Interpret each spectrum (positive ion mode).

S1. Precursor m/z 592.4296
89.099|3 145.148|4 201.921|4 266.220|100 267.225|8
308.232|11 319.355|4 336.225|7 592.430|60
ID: Ion formula C31H59N3NaO6+; adduct and structure open. This ion alone may not settle the call. (p = 0.91). Retention 4.5 min.
Annotated peaks: 266.220 C13H29N3NaO+ | 308.232 C15H31N3NaO2+ | 336.225 C16H31N3NaO3+ | 592.430 C31H59N3NaO6+ precursor

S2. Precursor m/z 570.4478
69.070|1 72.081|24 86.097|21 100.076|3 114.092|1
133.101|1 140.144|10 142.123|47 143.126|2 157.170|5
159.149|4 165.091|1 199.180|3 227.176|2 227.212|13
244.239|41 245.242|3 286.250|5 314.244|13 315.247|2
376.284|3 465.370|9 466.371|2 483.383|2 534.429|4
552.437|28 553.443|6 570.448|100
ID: Ion formula C31H60N3O6+; adduct and structure open. Likely class: Fatty Acyls. (p = 0.93). Retention 4.5 min.
Annotated peaks: 72.081 C4H10N+ | 86.097 C5H12N+ | 100.076 C5H10NO+ | 140.144 C9H18N+ | 142.123 C8H16NO+ | 157.170 C9H21N2+ | 159.149 C8H19N2O+ | 199.180 C11H23N2O+ | 227.176 C12H23N2O2+ | 227.212 C13H27N2O+ | 244.239 C13H30N3O+ | 314.244 C16H32N3O3+ | 465.370 C27H49N2O4+ | 552.437 C31H58N3O5+ loss of H2O | 570.448 C31H60N3O6+ precursor

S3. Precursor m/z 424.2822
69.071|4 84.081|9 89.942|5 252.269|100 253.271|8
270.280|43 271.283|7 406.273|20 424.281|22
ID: C20H43NO6P+; most likely C20H42NO6P as [M+H]+. No structure assigned. Likely class: Glycerophospholipids. (p = 0.90). Retention 6.0 min.
Annotated peaks: 69.071 C5H9+ | 84.081 C5H10N+ | 252.269 C17H34N+ | 270.280 C17H36NO+ | 424.281 C20H43NO6P+ precursor

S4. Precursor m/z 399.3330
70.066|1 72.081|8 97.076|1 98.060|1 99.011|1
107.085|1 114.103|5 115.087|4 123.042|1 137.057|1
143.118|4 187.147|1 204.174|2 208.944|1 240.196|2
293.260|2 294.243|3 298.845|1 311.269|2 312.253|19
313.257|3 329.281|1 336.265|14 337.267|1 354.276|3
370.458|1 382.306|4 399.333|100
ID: C21H43N4O3+; most likely C21H42N4O3 as [M+H]+. No structure assigned. (p = 0.88). Retention 4.2 min.
Annotated peaks: 70.066 C4H8N+ | 72.081 C4H10N+ | 97.076 C5H9N2+ | 98.060 C5H8NO+ | 107.085 C8H11+ | 114.103 C5H12N3+ | 115.087 C5H11N2O+ | 143.118 C7H15N2O+ | 187.147 C14H19+ | 204.174 C14H22N+ | 240.196 C14H26NO2+ | 294.243 C18H32NO2+ | 311.269 C18H35N2O2+ loss of C3H8N2O | 312.253 C18H34NO3+ loss of C3H9N3 | 329.281 C18H37N2O3+ loss of C3H6N2 | 336.265 C19H34N3O2+ loss of C2H9NO | 354.276 C19H36N3O3+ loss of C2H7N | 382.306 C21H40N3O3+ loss of NH3 | 399.333 C21H43N4O3+ precursor

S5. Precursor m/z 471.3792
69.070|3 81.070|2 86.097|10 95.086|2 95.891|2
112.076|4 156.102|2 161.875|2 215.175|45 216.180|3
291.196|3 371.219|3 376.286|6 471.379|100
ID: Level 4: C26H51N2O5+. Retention 4.3 min.
Annotated peaks: 69.070 C5H9+ | 81.070 C6H9+ | 86.097 C5H12N+ | 95.086 C7H11+ | 112.076 C6H10NO+ | 156.102 C8H14NO2+ | 215.175 C11H23N2O2+ | 376.286 C23H38NO3+ loss of C3H13NO2 | 471.379 C26H51N2O5+ precursor

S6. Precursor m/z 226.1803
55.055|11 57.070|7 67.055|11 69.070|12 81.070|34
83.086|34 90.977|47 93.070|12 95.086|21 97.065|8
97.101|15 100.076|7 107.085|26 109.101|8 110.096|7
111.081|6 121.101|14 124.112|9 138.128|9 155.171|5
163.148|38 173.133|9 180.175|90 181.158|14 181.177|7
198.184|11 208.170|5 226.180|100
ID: Ion formula C13H24NO2+; adduct and structure open. (p = 1.00). Retention 4.3 min.
Annotated peaks: 55.055 C4H7+ | 57.070 C4H9+ | 67.055 C5H7+ | 69.070 C5H9+ | 81.070 C6H9+ | 83.086 C6H11+ | 93.070 C7H9+ | 95.086 C7H11+ | 97.065 C6H9O+ | 97.101 C7H13+ | 100.076 C5H10NO+ | 107.085 C8H11+ | 109.101 C8H13+ | 110.096 C7H12N+ | 111.081 C7H11O+ | 121.101 C9H13+ | 124.112 C8H14N+ | 138.128 C9H16N+ loss of C4H8O2 | 163.148 C12H19+ loss of CH5NO2 | 173.133 C13H17+ loss of 2 H2O + NH3 | 180.175 C12H22N+ loss of CH2O2 | 181.158 C12H21O+ loss of CH3NO | 208.170 C13H22NO+ loss of H2O | 226.180 C13H24NO2+ precursor

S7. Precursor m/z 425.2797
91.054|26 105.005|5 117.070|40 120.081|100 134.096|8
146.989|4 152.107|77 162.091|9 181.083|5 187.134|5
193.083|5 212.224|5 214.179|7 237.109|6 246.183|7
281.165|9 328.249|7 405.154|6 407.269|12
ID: C26H37N2O3+; most likely C26H36N2O3 as [M+H]+. No structure assigned. Likely class: Carboxylic acids and derivatives. (p = 0.97). Retention 5.9 min.
Possible structures for C26H36N2O3 [M+H]+ (probability): CCCCCCCC(=O)NC(Cc1ccccc1)C(=O)NC(CO)Cc1ccccc1 (in silico) 20% | something else 80%
Annotated peaks: 91.054 C7H7+ | 117.070 C9H9+ | 120.081 C8H10N+ | 134.096 C9H12N+ | 152.107 C9H14NO+ | 162.091 C10H12NO+ | 187.134 C10H19O3+ | 281.165 C18H21N2O+ | 407.269 C26H35N2O2+ loss of H2O

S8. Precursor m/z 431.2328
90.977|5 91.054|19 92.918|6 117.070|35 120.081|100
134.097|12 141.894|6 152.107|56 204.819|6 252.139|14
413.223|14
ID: C27H31N2O3+; most likely C27H30N2O3 as [M+H]+. No structure assigned. Likely class: Carboxylic acids and derivatives. (p = 0.99). Retention 5.2 min.
Possible structures for C27H30N2O3 [M+H]+ (probability): O=C(CCc1ccccc1)NC(Cc1ccccc1)C(=O)NC(CO)Cc1ccccc1 (in silico) 23% | something else 77%
Annotated peaks: 91.054 C7H7+ | 117.070 C9H9+ | 120.081 C8H10N+ | 134.097 C9H12N+ | 152.107 C9H14NO+ | 252.139 C17H18NO+ | 413.223 C27H29N2O2+ loss of H2O

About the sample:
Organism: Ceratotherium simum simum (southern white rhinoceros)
Instrument: Q Exactive
Material: feces
Health: healthy
Setting: zoo
Extract: methanol-water (1:1)
Latitude and longitude as deposited: 32.88 N, 117.23 W
Sex: female
Method: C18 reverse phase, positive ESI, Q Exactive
Dataset: SD Zoo - Rhino fecal samples 2019
Repository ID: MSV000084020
